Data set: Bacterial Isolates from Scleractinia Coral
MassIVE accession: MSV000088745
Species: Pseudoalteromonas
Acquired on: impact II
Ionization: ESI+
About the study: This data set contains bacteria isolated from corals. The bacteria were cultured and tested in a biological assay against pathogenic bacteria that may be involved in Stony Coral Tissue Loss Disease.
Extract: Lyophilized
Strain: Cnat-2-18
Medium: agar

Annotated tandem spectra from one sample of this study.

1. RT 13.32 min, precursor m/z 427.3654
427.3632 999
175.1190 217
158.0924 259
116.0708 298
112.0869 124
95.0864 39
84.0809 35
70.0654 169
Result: C23H47N4O3+; most likely C23H46N4O3 as [M+H]+. No structure assigned. Likely class: Carboxylic acids and derivatives.
Peaks: 70.0654 C4H8N+; 84.0809 C5H10N+; 95.0864 C7H11+; 112.0869 C5H10N3+; 116.0708 C5H10NO2+; 158.0924 C6H12N3O2+; 175.1190 C6H15N4O2+; 427.3632 C23H47N4O3+ precursor

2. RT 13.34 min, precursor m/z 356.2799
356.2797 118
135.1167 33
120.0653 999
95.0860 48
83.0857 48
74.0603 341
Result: Tentative composition C20H38NO4+.
Peaks: 74.0603 C3H8NO+; 83.0857 C6H11+; 95.0860 C7H11+; 120.0653 C4H10NO3+; 356.2797 C20H38NO4+ precursor

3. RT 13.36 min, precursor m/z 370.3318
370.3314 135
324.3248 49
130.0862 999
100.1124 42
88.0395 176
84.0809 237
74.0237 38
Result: C22H44NO3+; most likely C22H43NO3 as [M+H]+. No structure assigned.
Peaks: 84.0809 C5H10N+; 88.0395 C3H6NO2+; 100.1124 C6H14N+; 130.0862 C6H12NO2+; 324.3248 C21H42NO+ (loss of CH2O2); 370.3314 C22H44NO3+ precursor

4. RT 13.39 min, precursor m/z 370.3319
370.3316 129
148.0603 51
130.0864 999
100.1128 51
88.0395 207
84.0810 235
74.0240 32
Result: C22H44NO3+; most likely C22H43NO3 as [M+H]+. No structure assigned.
Peaks: 84.0810 C5H10N+; 88.0395 C3H6NO2+; 100.1128 C6H14N+; 130.0864 C6H12NO2+; 370.3316 C22H44NO3+ precursor

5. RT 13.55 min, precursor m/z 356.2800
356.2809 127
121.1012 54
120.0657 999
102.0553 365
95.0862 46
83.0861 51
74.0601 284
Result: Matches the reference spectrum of FA 16:1 amide of threonine: C20H37NO4, ion [M+H]+. The isomer FA 16:1 amide of homoserine fits about as well.
Peaks: 74.0601 C3H8NO+; 83.0861 C6H11+; 95.0862 C7H11+; 102.0553 C4H8NO2+; 120.0657 C4H10NO3+; 121.1012 C9H13+; 356.2809 C20H38NO4+ precursor

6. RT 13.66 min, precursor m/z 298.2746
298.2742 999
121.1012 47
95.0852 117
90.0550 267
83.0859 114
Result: C18H36NO2+; most likely C18H35NO2 as [M+H]+. No structure assigned.
Peaks: 83.0859 C6H11+; 90.0550 C3H8NO2+; 95.0852 C7H11+; 121.1012 C9H13+ (loss of C9H23NO2); 298.2742 C18H36NO2+ precursor

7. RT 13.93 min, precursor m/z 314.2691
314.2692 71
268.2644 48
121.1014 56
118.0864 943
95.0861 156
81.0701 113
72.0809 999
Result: C18H36NO3+; most likely C18H35NO3 as [M+H]+. No structure assigned.
Peaks: 72.0809 C4H10N+; 81.0701 C6H9+; 95.0861 C7H11+; 118.0864 C5H12NO2+ (loss of C13H24O); 121.1014 C9H13+ (loss of C9H23NO3); 268.2644 C17H34NO+ (loss of CH2O2); 314.2692 C18H36NO3+ precursor

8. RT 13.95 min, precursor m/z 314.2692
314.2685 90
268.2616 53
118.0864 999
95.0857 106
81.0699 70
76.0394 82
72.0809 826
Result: C18H36NO3+; most likely C18H35NO3 as [M+H]+. No structure assigned. Likely class: Carboxylic acids and derivatives.
Peaks: 72.0809 C4H10N+; 76.0394 C2H6NO2+; 81.0699 C6H9+; 95.0857 C7H11+; 118.0864 C5H12NO2+ (loss of C13H24O); 314.2685 C18H36NO3+ precursor

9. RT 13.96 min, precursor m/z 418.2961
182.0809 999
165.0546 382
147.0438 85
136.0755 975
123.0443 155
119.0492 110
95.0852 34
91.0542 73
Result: C25H40NO4+; most likely C25H39NO4 as [M+H]+. No structure assigned.
Peaks: 91.0542 C7H7+; 119.0492 C8H7O+; 123.0443 C7H7O2+; 136.0755 C8H10NO+; 147.0438 C9H7O2+; 165.0546 C9H9O3+; 182.0809 C9H12NO3+

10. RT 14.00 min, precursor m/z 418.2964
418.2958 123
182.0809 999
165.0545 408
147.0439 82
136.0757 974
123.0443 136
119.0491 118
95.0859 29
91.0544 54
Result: C25H40NO4+; most likely C25H39NO4 as [M+H]+. No structure assigned.
Peaks: 91.0544 C7H7+; 119.0491 C8H7O+; 123.0443 C7H7O2+; 136.0757 C8H10NO+; 147.0439 C9H7O2+; 165.0545 C9H9O3+; 182.0809 C9H12NO3+; 418.2958 C25H40NO4+ precursor

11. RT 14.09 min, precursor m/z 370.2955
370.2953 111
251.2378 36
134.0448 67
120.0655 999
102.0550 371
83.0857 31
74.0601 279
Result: Composition C21H40NO4+; not identified further. Likely class: Carboxylic acids and derivatives.
Peaks: 74.0601 C3H8NO+; 102.0550 C4H8NO2+; 120.0655 C4H10NO3+; 134.0448 C4H8NO4+; 370.2953 C21H40NO4+ precursor

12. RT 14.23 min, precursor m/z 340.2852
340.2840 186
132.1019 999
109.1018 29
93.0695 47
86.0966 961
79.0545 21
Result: Composition C20H38NO3+; not identified further. Likely class: Carboxylic acids and derivatives.
Peaks: 86.0966 C5H12N+; 93.0695 C7H9+; 132.1019 C6H14NO2+; 340.2840 C20H38NO3+ precursor

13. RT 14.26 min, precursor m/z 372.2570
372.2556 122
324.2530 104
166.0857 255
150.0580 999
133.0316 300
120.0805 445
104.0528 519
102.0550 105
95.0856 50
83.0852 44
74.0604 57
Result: C20H38NO3S+; most likely C20H37NO3S as [M+H]+. No structure assigned.
Peaks: 74.0604 C3H8NO+; 83.0852 C6H11+; 95.0856 C7H11+; 102.0550 C4H8NO2+; 104.0528 C4H10NS+; 120.0805 C8H10N+; 133.0316 C5H9O2S+; 150.0580 C5H12NO2S+; 166.0857 C9H12NO2+; 324.2530 C19H34NO3+ (loss of CH4S); 372.2556 C20H38NO3S+ precursor

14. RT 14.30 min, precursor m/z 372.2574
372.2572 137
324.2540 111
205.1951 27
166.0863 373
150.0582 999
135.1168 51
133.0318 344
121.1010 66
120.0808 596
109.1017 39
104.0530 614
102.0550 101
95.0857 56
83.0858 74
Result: C20H38NO3S+; most likely C20H37NO3S as [M+H]+. No structure assigned. Likely class: Carboxylic acids and derivatives.
Peaks: 83.0858 C6H11+; 95.0857 C7H11+; 102.0550 C4H8NO2+; 104.0530 C4H10NS+; 120.0808 C8H10N+; 121.1010 C9H13+; 133.0318 C5H9O2S+; 135.1168 C10H15+; 150.0582 C5H12NO2S+; 166.0863 C9H12NO2+; 324.2540 C19H34NO3+ (loss of CH4S); 372.2572 C20H38NO3S+ precursor

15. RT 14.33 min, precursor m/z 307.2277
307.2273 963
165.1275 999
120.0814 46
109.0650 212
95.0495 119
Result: Composition C19H31O3+; not identified further.
Peaks: 95.0495 C6H7O+; 109.0650 C7H9O+ (loss of C12H22O2); 165.1275 C11H17O+ (loss of C8H14O2); 307.2273 C19H31O3+ precursor
Chance of each structure for C19H30O3 [M+H]+: 9-(3-methyl-5-pentylfuran-2-yl)non-8-enoic acid, CCCCCc1cc(C)c(C=CCCCCCCC(=O)O)o1: 0.34; none of these: 0.66

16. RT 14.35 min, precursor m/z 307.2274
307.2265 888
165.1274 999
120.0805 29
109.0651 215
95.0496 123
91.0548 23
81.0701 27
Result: Composition C19H31O3+; not identified further.
Peaks: 95.0496 C6H7O+; 109.0651 C7H9O+ (loss of C12H22O2); 165.1274 C11H17O+ (loss of C8H14O2); 307.2265 C19H31O3+ precursor
Chance of each structure for C19H30O3 [M+H]+: 9-(3-methyl-5-pentylfuran-2-yl)non-8-enoic acid, CCCCCc1cc(C)c(C=CCCCCCCC(=O)O)o1: 0.34; none of these: 0.66

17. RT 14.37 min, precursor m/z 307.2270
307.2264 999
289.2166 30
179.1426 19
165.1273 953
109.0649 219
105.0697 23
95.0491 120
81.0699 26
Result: Composition C19H31O3+; not identified further.
Peaks: 95.0491 C6H7O+; 109.0649 C7H9O+ (loss of C12H22O2); 165.1273 C11H17O+ (loss of C8H14O2); 307.2264 C19H31O3+ precursor

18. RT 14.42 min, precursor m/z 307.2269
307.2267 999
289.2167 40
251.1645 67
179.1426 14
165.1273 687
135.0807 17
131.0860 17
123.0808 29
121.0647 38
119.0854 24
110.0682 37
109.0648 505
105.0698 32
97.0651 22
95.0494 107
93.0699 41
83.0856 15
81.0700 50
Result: Composition C19H31O3+; not identified further.
Peaks: 81.0700 C6H9+; 93.0699 C7H9+; 95.0494 C6H7O+; 105.0698 C8H9+; 109.0648 C7H9O+ (loss of C12H22O2); 121.0647 C8H9O+ (loss of C11H22O2); 123.0808 C8H11O+ (loss of C11H20O2); 165.1273 C11H17O+ (loss of C8H14O2); 251.1645 C15H23O3+ (loss of C4H8); 289.2167 C19H29O2+ (loss of H2O); 307.2267 C19H31O3+ precursor

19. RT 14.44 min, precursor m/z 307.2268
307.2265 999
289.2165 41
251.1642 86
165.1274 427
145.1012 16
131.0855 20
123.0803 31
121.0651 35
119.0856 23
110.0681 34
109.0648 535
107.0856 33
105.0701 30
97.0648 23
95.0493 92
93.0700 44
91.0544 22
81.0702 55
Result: Composition C19H31O3+; not identified further.
Peaks: 81.0702 C6H9+; 91.0544 C7H7+; 93.0700 C7H9+; 95.0493 C6H7O+; 97.0648 C6H9O+; 105.0701 C8H9+; 107.0856 C8H11+; 109.0648 C7H9O+ (loss of C12H22O2); 119.0856 C9H11+ (loss of C10H20O3); 121.0651 C8H9O+ (loss of C11H22O2); 123.0803 C8H11O+ (loss of C11H20O2); 165.1274 C11H17O+ (loss of C8H14O2); 251.1642 C15H23O3+ (loss of C4H8); 289.2165 C19H29O2+ (loss of H2O); 307.2265 C19H31O3+ precursor

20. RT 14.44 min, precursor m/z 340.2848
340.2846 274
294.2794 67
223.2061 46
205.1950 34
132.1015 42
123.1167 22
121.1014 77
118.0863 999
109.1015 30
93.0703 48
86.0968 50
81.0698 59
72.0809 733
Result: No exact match. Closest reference: FA 18:1 amide of norvaline ([M+H]+ 382.3316), shifted by -42.0470 (-C3H6). Ion C20H38NO3+, neutral C20H37NO3. Most simply C3H6 fewer (shorter chain), position undetermined. The link is tentative.
Peaks: 72.0809 C4H10N+; 81.0698 C6H9+; 86.0968 C5H12N+; 93.0703 C7H9+; 109.1015 C8H13+; 118.0863 C5H12NO2+; 121.1014 C9H13+; 132.1015 C6H14NO2+; 205.1950 C15H25+ (loss of C5H13NO3); 223.2061 C15H27O+ (loss of C5H11NO2); 294.2794 C19H36NO+ (loss of CH2O2); 340.2846 C20H38NO3+ precursor

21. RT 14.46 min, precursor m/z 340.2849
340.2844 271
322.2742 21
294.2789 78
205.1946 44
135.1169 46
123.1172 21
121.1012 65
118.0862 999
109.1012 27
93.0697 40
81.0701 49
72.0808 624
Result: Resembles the [M+H]+ spectrum of FA 15:1 amide of leucine (m/z 354.3003); the precursor differs by -CH2. Formula C20H37NO3, [M+H]+. Probably one CH2 fewer (demethylated form or lower homolog); the site is not known. The formula is firmer than the structure.
Peaks: 72.0808 C4H10N+; 81.0701 C6H9+; 93.0697 C7H9+; 109.1012 C8H13+; 118.0862 C5H12NO2+; 121.1012 C9H13+; 123.1172 C9H15+; 135.1169 C10H15+; 205.1946 C15H25+ (loss of C5H13NO3); 340.2844 C20H38NO3+ precursor

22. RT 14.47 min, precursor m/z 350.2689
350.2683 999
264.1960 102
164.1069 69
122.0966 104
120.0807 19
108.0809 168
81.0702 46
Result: Composition C21H36NO3+; not identified further.
Peaks: 81.0702 C6H9+; 108.0809 C7H10N+; 120.0807 C8H10N+; 122.0966 C8H12N+; 164.1069 C10H14NO+ (loss of C11H22O2); 264.1960 C16H26NO2+ (loss of C5H10O); 350.2683 C21H36NO3+ precursor

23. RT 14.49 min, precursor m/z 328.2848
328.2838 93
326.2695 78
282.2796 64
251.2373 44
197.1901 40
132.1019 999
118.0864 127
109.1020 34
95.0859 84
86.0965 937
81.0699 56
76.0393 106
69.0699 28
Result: Level 2: C19H37NO3 | [M+H]+ | CCCCCCCCCCCCC(=O)NC(CC(C)C)C(=O)O Chain, branch and double-bond positions are not determined.
Peaks: 81.0699 C6H9+; 86.0965 C5H12N+; 95.0859 C7H11+; 109.1020 C8H13+; 132.1019 C6H14NO2+ (loss of C13H24O); 197.1901 C13H25O+ (loss of C6H13NO2); 328.2838 C19H38NO3+ precursor

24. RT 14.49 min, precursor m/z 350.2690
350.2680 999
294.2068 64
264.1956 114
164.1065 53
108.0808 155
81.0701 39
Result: Composition C21H36NO3+; not identified further.
Peaks: 81.0701 C6H9+; 108.0808 C7H10N+; 164.1065 C10H14NO+ (loss of C11H22O2); 264.1956 C16H26NO2+ (loss of C5H10O); 294.2068 C17H28NO3+ (loss of C4H8); 350.2680 C21H36NO3+ precursor

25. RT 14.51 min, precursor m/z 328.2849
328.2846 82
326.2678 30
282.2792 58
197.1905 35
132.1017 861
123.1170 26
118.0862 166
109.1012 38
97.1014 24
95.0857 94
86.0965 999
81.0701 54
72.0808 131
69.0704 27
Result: C19H37NO3, [M+H]+, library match (level 2). SMILES CCCCCCCCCCCCC(=O)NC(CC(C)C)C(=O)O Chain isomers are possible.
Peaks: 81.0701 C6H9+; 86.0965 C5H12N+; 95.0857 C7H11+; 97.1014 C7H13+; 109.1012 C8H13+; 123.1170 C9H15+; 132.1017 C6H14NO2+ (loss of C13H24O); 197.1905 C13H25O+ (loss of C6H13NO2); 328.2846 C19H38NO3+ precursor

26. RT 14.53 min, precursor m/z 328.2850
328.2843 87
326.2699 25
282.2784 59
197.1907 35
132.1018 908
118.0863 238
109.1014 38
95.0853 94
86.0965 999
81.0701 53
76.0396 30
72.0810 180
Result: C19H37NO3, [M+H]+, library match (level 2). SMILES CCCCCCCCCCCCC(=O)NC(CC(C)C)C(=O)O The spectrum does not place double bonds or branches.
Peaks: 81.0701 C6H9+; 86.0965 C5H12N+; 95.0853 C7H11+; 109.1014 C8H13+; 132.1018 C6H14NO2+ (loss of C13H24O); 197.1907 C13H25O+ (loss of C6H13NO2); 328.2843 C19H38NO3+ precursor

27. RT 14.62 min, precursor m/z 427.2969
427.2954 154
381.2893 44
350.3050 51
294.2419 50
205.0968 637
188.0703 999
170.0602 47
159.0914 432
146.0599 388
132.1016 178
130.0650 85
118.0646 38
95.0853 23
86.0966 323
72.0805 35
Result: C26H39N2O3+; most likely C26H38N2O3 as [M+H]+. No structure assigned.
Peaks: 86.0966 C5H12N+; 130.0650 C9H8N+; 132.1016 C6H14NO2+; 146.0599 C9H8NO+; 159.0914 C10H11N2+; 170.0602 C11H8NO+; 188.0703 C11H10NO2+; 205.0968 C11H13N2O2+; 294.2419 C18H32NO2+ (loss of C8H7NO); 381.2893 C25H37N2O+ (loss of CH2O2); 427.2954 C26H39N2O3+ precursor

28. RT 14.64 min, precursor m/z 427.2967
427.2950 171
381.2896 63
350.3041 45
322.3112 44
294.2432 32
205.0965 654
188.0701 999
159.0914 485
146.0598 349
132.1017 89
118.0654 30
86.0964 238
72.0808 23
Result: C26H39N2O3+; most likely C26H38N2O3 as [M+H]+. No structure assigned. Likely class: Carboxylic acids and derivatives.
Peaks: 86.0964 C5H12N+; 132.1017 C6H14NO2+; 146.0598 C9H8NO+; 159.0914 C10H11N2+; 188.0701 C11H10NO2+; 205.0965 C11H13N2O2+; 381.2896 C25H37N2O+ (loss of CH2O2); 427.2950 C26H39N2O3+ precursor

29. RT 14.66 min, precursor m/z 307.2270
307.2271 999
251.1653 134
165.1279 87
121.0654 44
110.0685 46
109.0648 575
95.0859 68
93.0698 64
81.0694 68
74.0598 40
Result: Composition C19H31O3+; not identified further.
Peaks: 81.0694 C6H9+; 93.0698 C7H9+; 95.0859 C7H11+; 109.0648 C7H9O+ (loss of C12H22O2); 121.0654 C8H9O+ (loss of C11H22O2); 165.1279 C11H17O+ (loss of C8H14O2); 251.1653 C15H23O3+ (loss of C4H8); 307.2271 C19H31O3+ precursor
